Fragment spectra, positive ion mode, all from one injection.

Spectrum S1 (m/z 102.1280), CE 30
102.1281=100% C6H16N+ (precursor)|74.0966=12% C4H12N+ (C2H4 lost)|74.0602=3%|
60.0811=14% C3H10N+ (C3H6 lost)|58.0656=4% C3H8N+ (C3H8 lost)
Call: The ion is C6H16N+. Estimated probability 1.00. Eluted at 883 s.

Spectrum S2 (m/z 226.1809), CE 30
226.1820=80% C13H24NO2+ (precursor)|209.1542=37% C13H21O2+ (NH3 lost)|180.1746=41% C12H22N+ (CH2O2 lost)|
173.1333=94% C13H17+ (2 H2O + NH3 lost)|163.1486=44% C12H19+ (CH5NO2 lost)|149.1323=12% C11H17+ (C2H7NO2 lost)|
147.1171=10% C11H15+ (C2H9NO2 lost)|131.0860=19% C10H11+ (C3H13NO2 lost)|121.1012=18% C9H13+|
111.0798=11% C7H11O+|109.1016=12% C8H13+|107.0856=61% C8H11+|
97.1018=9% C7H13+|95.0859=65% C7H11+|93.0701=19% C7H9+|
83.0855=33% C6H11+|81.0700=100% C6H9+|69.0700=11% C5H9+|
67.0543=37% C5H7+
Call: The ion is C13H24NO2+. Estimated probability 0.98. Eluted at 884 s.

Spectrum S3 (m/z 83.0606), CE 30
83.0606=100% C4H7N2+ (precursor)|56.0499=1% C3H6N+ (HCN lost)|55.0546=1%
Call: C4H7N2+; most likely C4H6N2 as [M+H]+. No structure assigned. Estimated probability 0.93. Eluted at 885 s.
Chance of each structure for C4H6N2 [M+H]+: Fomepizole, Cc1cn[nH]c1, p=0.35; 4-methylimidazole, Cc1cnc[nH]1, p=0.05; N-methylpyrazole, Cn1cccn1, p=0.04; 5-methyl-1H-pyrazole, Cc1ccn[nH]1, p=0.03; 1-Methylimidazole, Cn1ccnc1, p=0.03; not listed, p=0.50

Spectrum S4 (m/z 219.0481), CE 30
219.0481=100% C12H11O2S+ (precursor)|141.0009=96% C6H5O2S+ (C6H6 lost)|105.0449=20%|
95.0494=60% C6H7O+|89.0597=4%|77.0390=4% C6H5+|
53.0389=17% C4H5+
Call: C12H11O2S+; most likely C12H10O2S as [M+H]+. No structure assigned. Class: Benzene and substituted derivatives. Estimated probability 1.00. Eluted at 886 s.
Chance of each structure for C12H10O2S [M+H]+: Diphenylsulfone, O=S(=O)(c1ccccc1)c1ccccc1, p=0.47; not listed, p=0.53

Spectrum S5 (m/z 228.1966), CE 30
228.1954=20% C13H26NO2+ (precursor)|211.1688=9% C13H23O2+ (NH3 lost)|193.1588=45% C13H21O+ (H2O + NH3 lost)|
175.1486=78% C13H19+ (2 H2O + NH3 lost)|172.0428=10%|170.0273=13%|
149.1328=10% C11H17+ (C2H9NO2 lost)|147.1172=13% C11H15+ (C2H11NO2 lost)|141.0007=27%|
137.0957=10%|133.1014=24% C10H13+ (C3H13NO2 lost)|119.0858=9% C9H11+|
111.0805=9% C7H11O+|109.1015=75% C8H13+|97.1016=40% C7H13+|
97.0653=8% C6H9O+|95.0858=100% C7H11+|83.0855=51% C6H11+|
81.0702=51% C6H9+|69.0701=13% C5H9+|67.0544=32% C5H7+|
55.0547=12% C4H7+
Call: The ion is C13H26NO2+. Class: Fatty Acyls. Estimated probability 1.00. Eluted at 886 s.

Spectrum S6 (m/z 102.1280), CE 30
102.1281=100% C6H16N+ (precursor)|80.0826=2%|74.0967=17% C4H12N+ (C2H4 lost)|
74.0600=7%|72.0808=2% C4H10N+ (C2H6 lost)|70.0140=2%|
60.0812=14% C3H10N+ (C3H6 lost)|58.0655=4% C3H8N+ (C3H8 lost)
Call: The ion is C6H16N+. Estimated probability 1.00. Eluted at 886 s.

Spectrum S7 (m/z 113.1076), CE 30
113.1077=62% C6H13N2+ (precursor)|103.8884=11%|99.0648=11%|
96.0810=100% C6H10N+ (NH3 lost)|88.9667=10%|71.0294=10%|
70.0655=92% C4H8N+ (C2H5N lost)
Call: C6H13N2+; most likely C6H12N2 as [M+H]+. No structure assigned. Estimated probability 0.76. Eluted at 887 s.

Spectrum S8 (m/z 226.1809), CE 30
226.1816=87% C13H24NO2+ (precursor)|209.1549=46% C13H21O2+ (NH3 lost)|191.1437=40% C13H19O+ (H2O + NH3 lost)|
180.1748=37% C12H22N+ (CH2O2 lost)|173.1335=100% C13H17+ (2 H2O + NH3 lost)|163.1486=48% C12H19+ (CH5NO2 lost)|
149.8941=10%|149.1335=17% C11H17+ (C2H7NO2 lost)|147.1177=15% C11H15+ (C2H9NO2 lost)|
131.0861=36% C10H11+ (C3H13NO2 lost)|121.1020=14% C9H13+|111.0805=15% C7H11O+|
107.0857=64% C8H11+|97.1014=16% C7H13+|97.0652=12% C6H9O+|
95.0857=79% C7H11+|93.0702=13% C7H9+|83.0856=19% C6H11+|
81.0701=91% C6H9+|79.0545=10% C6H7+|69.0701=13% C5H9+|
67.0545=41% C5H7+
Call: The ion is C13H24NO2+. Estimated probability 1.00. Eluted at 887 s.

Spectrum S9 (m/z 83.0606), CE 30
83.0606=100% C4H7N2+ (precursor)|74.0619=1%|60.0328=1%|
56.0498=2% C3H6N+ (HCN lost)
Call: C4H7N2+; most likely C4H6N2 as [M+H]+. No structure assigned. Estimated probability 0.94. Eluted at 888 s.
Chance of each structure for C4H6N2 [M+H]+: Fomepizole, Cc1cn[nH]c1, p=0.41; 1-Methylimidazole, Cn1ccnc1, p=0.14; 4-methylimidazole, Cc1cnc[nH]1, p=0.07; not listed, p=0.38

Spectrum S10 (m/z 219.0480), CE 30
219.0480=100% C12H11O2S+ (precursor)|141.0008=99% C6H5O2S+ (C6H6 lost)|105.0451=20%|
95.0493=64% C6H7O+|89.0602=6%|53.0390=17% C4H5+
Call: The ion is C12H11O2S+. Class: Benzene and substituted derivatives. Estimated probability 1.00. Eluted at 889 s.

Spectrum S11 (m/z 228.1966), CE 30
228.1967=21% C13H26NO2+ (precursor)|211.1696=19% C13H23O2+ (NH3 lost)|193.1595=39% C13H21O+ (H2O + NH3 lost)|
175.1486=80% C13H19+ (2 H2O + NH3 lost)|151.1484=10% C11H19+ (C2H7NO2 lost)|147.1170=8% C11H15+ (C2H11NO2 lost)|
141.0007=28%|137.0954=6%|133.1012=19% C10H13+ (C3H13NO2 lost)|
123.1176=6% C9H15+|119.0858=9% C9H11+|111.0803=8% C7H11O+|
109.1015=73% C8H13+|97.1015=46% C7H13+|97.0648=6% C6H9O+|
95.0857=100% C7H11+|93.0703=6% C7H9+|83.0857=48% C6H11+|
81.0702=55% C6H9+|69.0700=22% C5H9+|67.0544=30% C5H7+|
55.0546=20% C4H7+
Call: The ion is C13H26NO2+. Estimated probability 1.00. Eluted at 889 s.

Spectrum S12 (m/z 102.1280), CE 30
102.1281=100% C6H16N+ (precursor)|74.0966=14% C4H12N+ (C2H4 lost)|74.0602=4%|
60.0813=13% C3H10N+ (C3H6 lost)|60.0450=2%|58.0655=4% C3H8N+ (C3H8 lost)
Call: The ion is C6H16N+. Class: Organonitrogen compounds. Estimated probability 1.00. Eluted at 889 s.

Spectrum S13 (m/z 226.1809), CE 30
226.1806=100% C13H24NO2+ (precursor)|209.1544=40% C13H21O2+ (NH3 lost)|191.1446=35%|
181.1596=16% C12H21O+ (CH3NO lost)|180.1754=45% C12H22N+ (CH2O2 lost)|173.1333=93% C13H17+ (2 H2O + NH3 lost)|
163.1488=54% C12H19+ (CH5NO2 lost)|153.0904=11% C9H13O2+ (C4H11N lost)|149.1332=16% C11H17+ (C2H7NO2 lost)|
147.1177=14% C11H15+ (C2H9NO2 lost)|131.0861=16% C10H11+ (C3H13NO2 lost)|121.1015=12% C9H13+|
107.0858=68% C8H11+|97.1012=13% C7H13+|95.0858=84% C7H11+|
95.0795=11%|93.0702=39% C7H9+|91.0542=13% C7H7+|
83.0857=40% C6H11+|81.0700=83% C6H9+|69.0701=16% C5H9+|
67.0543=42% C5H7+
Call: The ion is C13H24NO2+. Estimated probability 1.00. Eluted at 890 s.

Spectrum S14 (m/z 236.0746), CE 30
219.0484=100% C12H11O2S+ (NH3 lost)|200.1490=10%|184.7903=7%|
141.0010=28% C6H5O2S+ (C6H9N lost)
Call: The ion is C12H14NO2S+. Estimated probability 0.98. Eluted at 891 s.

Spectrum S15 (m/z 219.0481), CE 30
219.0480=93% C12H11O2S+ (precursor)|141.0008=100% C6H5O2S+ (C6H6 lost)|105.0453=20%|
95.0494=65% C6H7O+|89.0596=4%|77.0390=3%|
53.0390=25% C4H5+
Call: The ion is C12H11O2S+. Estimated probability 1.00. Eluted at 892 s.

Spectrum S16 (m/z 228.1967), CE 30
228.1967=18% C13H26NO2+ (precursor)|211.1696=19% C13H23O2+ (NH3 lost)|193.1594=41% C13H21O+ (H2O + NH3 lost)|
175.1489=67% C13H19+ (2 H2O + NH3 lost)|170.0280=6%|151.1490=17% C11H19+ (C2H7NO2 lost)|
147.1168=5% C11H15+ (C2H11NO2 lost)|141.0012=16%|133.1015=27% C10H13+ (C3H13NO2 lost)|
123.1173=6% C9H15+|119.0862=18% C9H11+|109.1014=60% C8H13+|
97.1016=20% C7H13+|97.0649=6% C6H9O+|95.0858=100% C7H11+|
93.0701=6% C7H9+|83.0858=50% C6H11+|81.0704=30% C6H9+|
71.0495=6% C4H7O+|69.0702=8% C5H9+|67.0546=23% C5H7+|
55.0547=9% C4H7+
Call: The ion is C13H26NO2+. Class: Fatty Acyls. Estimated probability 1.00. Eluted at 892 s.

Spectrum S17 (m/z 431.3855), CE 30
327.1194=20%|304.1648=24%|241.9754=23%|
197.1779=100%|193.1594=24% C13H21O+|173.1329=44% C13H17+|
138.1099=20%|109.1016=31% C8H13+|107.0859=24% C8H11+|
95.0859=81% C7H11+|93.0701=31% C7H9+|83.0862=23% C6H11+|
81.0701=95% C6H9+|79.0543=21% C6H7+|77.9632=18%|
67.0546=29% C5H7+|55.0547=18% C4H7+|50.9671=22%
Call: Precursor ion composition C24H51N2O4+; no structure assigned. Eluted at 892 s.

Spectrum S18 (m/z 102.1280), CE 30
102.1281=100% C6H16N+ (precursor)|98.9989=2%|74.0965=15% C4H12N+ (C2H4 lost)|
74.0601=4%|60.0810=11% C3H10N+ (C3H6 lost)|58.0655=3% C3H8N+ (C3H8 lost)
Call: The ion is C6H16N+. Estimated probability 1.00. Eluted at 893 s.

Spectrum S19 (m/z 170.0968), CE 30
170.0970=100% C12H12N+ (precursor)|153.0912=3%|152.0129=1%|
95.0495=2%|93.0580=5% C6H7N+•|92.0494=6% C6H6N+ (C6H6 lost)
Call: The ion is C12H12N+. Class: Benzene and substituted derivatives. Estimated probability 1.00. Eluted at 893 s.

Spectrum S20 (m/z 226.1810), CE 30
226.1811=83% C13H24NO2+ (precursor)|209.1550=35% C13H21O2+ (NH3 lost)|208.1715=10%|
191.1433=16% C13H19O+ (H2O + NH3 lost)|180.1754=34% C12H22N+ (CH2O2 lost)|173.1328=100% C13H17+ (2 H2O + NH3 lost)|
163.1486=36% C12H19+ (CH5NO2 lost)|149.1334=14% C11H17+ (C2H7NO2 lost)|147.1177=11% C11H15+ (C2H9NO2 lost)|
131.0858=36% C10H11+ (C3H13NO2 lost)|121.1017=15% C9H13+|111.0805=11% C7H11O+|
107.0858=54% C8H11+|97.1013=10% C7H13+|95.0858=66% C7H11+|
93.0698=14% C7H9+|83.0855=29% C6H11+|81.0700=70% C6H9+|
79.0545=10% C6H7+|69.0702=12% C5H9+|67.0545=41% C5H7+|
55.0551=9% C4H7+
Call: The ion is C13H24NO2+. Estimated probability 1.00. Eluted at 893 s.

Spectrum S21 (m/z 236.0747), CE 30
219.0486=100% C12H11O2S+ (NH3 lost)|200.1384=7%|167.9987=5%|
141.0013=25% C6H5O2S+ (piece *S(=O)(=O)c1ccccc1)|95.0494=8% C6H7O+|89.0601=6%
Call: C12H10O2S, seen as [M+NH4]+; assigned to Diphenylsulfone, O=S(=O)(c1ccccc1)c1ccccc1. Class: Benzene and substituted derivatives. Estimated probability 0.95. Eluted at 894 s.
Chance of each structure for C12H10O2S [M+NH4]+: Diphenylsulfone, O=S(=O)(c1ccccc1)c1ccccc1, p=0.95; not listed, p=0.05

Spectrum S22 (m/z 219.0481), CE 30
219.0482=100% C12H11O2S+ (precursor)|141.0010=89% C6H5O2S+ (C6H6 lost)|105.0450=19%|
95.0494=56% C6H7O+|89.0599=7%|77.0389=3%|
53.0390=18% C4H5+
Call: The ion is C12H11O2S+. Class: Benzene and substituted derivatives. Estimated probability 1.00. Eluted at 895 s.

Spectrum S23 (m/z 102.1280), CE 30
102.1280=100% C6H16N+ (precursor)|74.0965=14% C4H12N+ (C2H4 lost)|74.0601=4%|
60.0810=14% C3H10N+ (C3H6 lost)|58.0654=3% C3H8N+ (C3H8 lost)|52.0077=2%
Call: The ion is C6H16N+. Class: Organonitrogen compounds. Estimated probability 1.00. Eluted at 896 s.

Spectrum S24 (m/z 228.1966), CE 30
228.1969=18% C13H26NO2+ (precursor)|211.1700=16% C13H23O2+ (NH3 lost)|193.1595=38% C13H21O+ (H2O + NH3 lost)|
175.1486=75% C13H19+ (2 H2O + NH3 lost)|172.0432=8%|151.1486=9% C11H19+ (C2H7NO2 lost)|
149.1327=5% C11H17+ (C2H9NO2 lost)|141.0007=24%|133.1020=19% C10H13+ (C3H13NO2 lost)|
119.0862=19% C9H11+|111.0808=17% C7H11O+|109.1014=53% C8H13+|
97.1015=35% C7H13+|97.0656=6% C6H9O+|95.0858=100% C7H11+|
93.0706=8% C7H9+|83.0856=52% C6H11+|81.0702=35% C6H9+|
71.0494=5% C4H7O+|69.0702=24% C5H9+|67.0545=23% C5H7+|
55.0548=18% C4H7+
Call: The ion is C13H26NO2+. Class: Fatty Acyls. Estimated probability 1.00. Eluted at 897 s.

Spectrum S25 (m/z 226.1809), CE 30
226.1806=91% C13H24NO2+ (precursor)|209.1544=37% C13H21O2+ (NH3 lost)|199.9378=10%|
191.1441=39% C13H19O+ (H2O + NH3 lost)|180.1752=20% C12H22N+ (CH2O2 lost)|173.1327=100% C13H17+ (2 H2O + NH3 lost)|
163.1488=46% C12H19+ (CH5NO2 lost)|149.1333=16% C11H17+ (C2H7NO2 lost)|147.1172=15% C11H15+ (C2H9NO2 lost)|
131.0862=32% C10H11+ (C3H13NO2 lost)|121.1018=19% C9H13+|107.0859=60% C8H11+|
100.0756=10% C5H10NO+|97.1020=10% C7H13+|95.0856=66% C7H11+|
93.0704=35% C7H9+|83.0859=33% C6H11+|81.0701=85% C6H9+|
79.0548=10% C6H7+|77.9447=9%|69.0702=19% C5H9+|
67.0547=35% C5H7+
Call: The ion is C13H24NO2+. Estimated probability 0.99. Eluted at 897 s.

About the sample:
Sample origin: Homo sapiens
Mass spectrometer: Thermo Q Exactive Plus Orbitrap
Study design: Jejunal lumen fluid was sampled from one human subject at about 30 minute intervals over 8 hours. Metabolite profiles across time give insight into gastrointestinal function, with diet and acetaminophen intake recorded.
This injection: method: HILIC, positive mode; material: jejunum lumen supernatant; time: time point 1; factor: Time point 1
Title: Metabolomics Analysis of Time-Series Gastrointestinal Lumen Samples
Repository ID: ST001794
